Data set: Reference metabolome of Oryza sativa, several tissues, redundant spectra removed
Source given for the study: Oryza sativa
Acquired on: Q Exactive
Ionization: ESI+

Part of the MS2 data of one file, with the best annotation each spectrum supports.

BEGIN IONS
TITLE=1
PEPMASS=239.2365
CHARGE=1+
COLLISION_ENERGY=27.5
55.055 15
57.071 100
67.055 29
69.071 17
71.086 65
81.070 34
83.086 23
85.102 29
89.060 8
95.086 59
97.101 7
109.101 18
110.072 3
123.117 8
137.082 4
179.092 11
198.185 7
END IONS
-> The ion is C16H31O+. Likely class: Fatty Acyls. Confidence 1.00.
Peak assignments: 123.117 C9H15+; 109.101 C8H13+; 97.101 C7H13+; 95.086 C7H11+; 85.102 C6H13+; 83.086 C6H11+; 81.070 C6H9+; 71.086 C5H11+; 69.071 C5H9+; 67.055 C5H7+; 57.071 C4H9+; 55.055 C4H7+

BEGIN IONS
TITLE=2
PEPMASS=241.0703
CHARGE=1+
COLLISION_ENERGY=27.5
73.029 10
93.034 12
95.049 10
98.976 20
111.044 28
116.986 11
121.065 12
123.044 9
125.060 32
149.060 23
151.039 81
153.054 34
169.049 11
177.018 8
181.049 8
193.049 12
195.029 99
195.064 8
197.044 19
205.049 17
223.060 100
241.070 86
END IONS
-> Likely formula C11H12O6 ([M+H]+, ion C11H13O6+). Confidence 0.82.
Peak assignments: 241.070 C11H13O6+ precursor; 223.060 C11H11O5+; 205.049 C11H9O4+; 197.044 C9H9O5+; 195.029 C9H7O5+; 193.049 C10H9O4+; 181.049 C9H9O4+; 177.018 C9H5O4+; 169.049 C8H9O4+; 153.054 C8H9O3+; 151.039 C8H7O3+; 149.060 C9H9O2+; 125.060 C7H9O2+; 123.044 C7H7O2+; 121.065 C8H9O+; 111.044 C6H7O2+; 95.049 C6H7O+; 93.034 C6H5O+; 73.029 C3H5O2+

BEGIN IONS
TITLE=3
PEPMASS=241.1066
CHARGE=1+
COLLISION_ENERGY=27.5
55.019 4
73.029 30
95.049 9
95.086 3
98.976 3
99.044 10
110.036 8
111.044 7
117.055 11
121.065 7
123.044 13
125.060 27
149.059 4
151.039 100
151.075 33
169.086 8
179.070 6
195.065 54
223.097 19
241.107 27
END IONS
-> Likely formula C12H16O5 ([M+H]+, ion C12H17O5+). Confidence 0.94.
Peak assignments: 241.107 C12H17O5+ precursor; 223.097 C12H15O4+; 195.065 C10H11O4+; 179.070 C10H11O3+; 169.086 C9H13O3+; 151.075 C9H11O2+; 151.039 C8H7O3+; 149.059 C9H9O2+; 125.060 C7H9O2+; 123.044 C7H7O2+; 121.065 C8H9O+; 117.055 C5H9O3+; 111.044 C6H7O2+; 99.044 C5H7O2+; 95.049 C6H7O+; 73.029 C3H5O2+; 55.019 C3H3O+

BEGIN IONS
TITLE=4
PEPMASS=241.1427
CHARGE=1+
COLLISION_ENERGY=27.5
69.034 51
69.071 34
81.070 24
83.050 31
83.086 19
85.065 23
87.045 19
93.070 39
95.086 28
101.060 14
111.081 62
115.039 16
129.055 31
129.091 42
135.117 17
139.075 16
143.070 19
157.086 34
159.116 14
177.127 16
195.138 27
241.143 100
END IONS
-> Likely formula C13H20O4 ([M+H]+, ion C13H21O4+). Confidence 0.90.
Peak assignments: 241.143 C13H21O4+ precursor; 195.138 C12H19O2+; 177.127 C12H17O+; 159.116 C12H15+; 157.086 C8H13O3+; 143.070 C7H11O3+; 139.075 C8H11O2+; 135.117 C10H15+; 129.091 C7H13O2+; 129.055 C6H9O3+; 115.039 C5H7O3+; 111.081 C7H11O+; 101.060 C5H9O2+; 95.086 C7H11+; 93.070 C7H9+; 87.045 C4H7O2+; 85.065 C5H9O+; 83.086 C6H11+; 83.050 C5H7O+; 81.070 C6H9+; 69.071 C5H9+; 69.034 C4H5O+

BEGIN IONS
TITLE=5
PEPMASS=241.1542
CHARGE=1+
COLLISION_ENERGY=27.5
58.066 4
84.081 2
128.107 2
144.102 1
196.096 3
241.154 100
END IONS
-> The ion is C12H21N2O3+. Likely class: Carboxylic acids and derivatives. Confidence 1.00.
Possible structures (probability): N,N-dimethyl-prolyl-proline, C[N+]1(C)CCCC1C(=O)N1CCCC1C(=O)O as [M]+, p=30%; CN(C)CCC=CC(=O)N1CCCC1C(=O)O as [M+H]+ (in silico), p=3%; something else, p=67%
Peak assignments: 241.154 C12H21N2O3+ precursor; 196.096 C10H14NO3+; 144.102 C7H14NO2+; 128.107 C7H14NO+; 84.081 C5H10N+; 58.066 C3H8N+

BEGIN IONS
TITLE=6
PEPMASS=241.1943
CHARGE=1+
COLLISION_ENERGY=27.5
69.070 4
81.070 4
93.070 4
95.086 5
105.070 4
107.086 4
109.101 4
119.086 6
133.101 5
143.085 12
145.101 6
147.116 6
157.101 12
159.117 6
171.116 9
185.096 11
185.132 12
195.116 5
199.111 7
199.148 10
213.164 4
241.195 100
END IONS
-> The ion is C18H25+. Confidence 1.00.
Peak assignments: 241.195 C18H25+ precursor; 213.164 C16H21+; 199.148 C15H19+; 185.132 C14H17+; 171.116 C13H15+; 159.117 C12H15+; 157.101 C12H13+; 147.116 C11H15+; 145.101 C11H13+; 143.085 C11H11+; 133.101 C10H13+; 119.086 C9H11+; 109.101 C8H13+; 107.086 C8H11+; 105.070 C8H9+; 95.086 C7H11+; 93.070 C7H9+; 81.070 C6H9+; 69.070 C5H9+

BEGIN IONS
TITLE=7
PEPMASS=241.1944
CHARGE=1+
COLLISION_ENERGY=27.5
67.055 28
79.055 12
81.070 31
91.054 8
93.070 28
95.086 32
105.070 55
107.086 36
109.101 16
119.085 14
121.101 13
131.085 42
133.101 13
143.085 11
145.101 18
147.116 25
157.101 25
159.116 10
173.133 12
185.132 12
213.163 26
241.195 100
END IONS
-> The ion is C18H25+. Confidence 0.94.
Peak assignments: 241.195 C18H25+ precursor; 213.163 C16H21+; 185.132 C14H17+; 173.133 C13H17+; 159.116 C12H15+; 157.101 C12H13+; 147.116 C11H15+; 145.101 C11H13+; 143.085 C11H11+; 133.101 C10H13+; 131.085 C10H11+; 121.101 C9H13+; 119.085 C9H11+; 109.101 C8H13+; 107.086 C8H11+; 105.070 C8H9+; 95.086 C7H11+; 93.070 C7H9+; 91.054 C7H7+; 81.070 C6H9+; 79.055 C6H7+; 67.055 C5H7+

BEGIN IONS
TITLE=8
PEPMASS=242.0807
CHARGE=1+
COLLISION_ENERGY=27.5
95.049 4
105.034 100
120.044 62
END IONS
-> Likely formula C14H11NO3 ([M+H]+, ion C14H12NO3+). Likely class: Benzene and substituted derivatives. Confidence 0.99.
Possible structures for C14H11NO3 [M+H]+ (probability): 2-(Benzoylamino)benzoic acid, O=C(Nc1ccccc1C(=O)O)c1ccccc1, p=46%; something else, p=54%
Peak assignments: 120.044 C7H6NO+; 105.034 C7H5O+; 95.049 C6H7O+
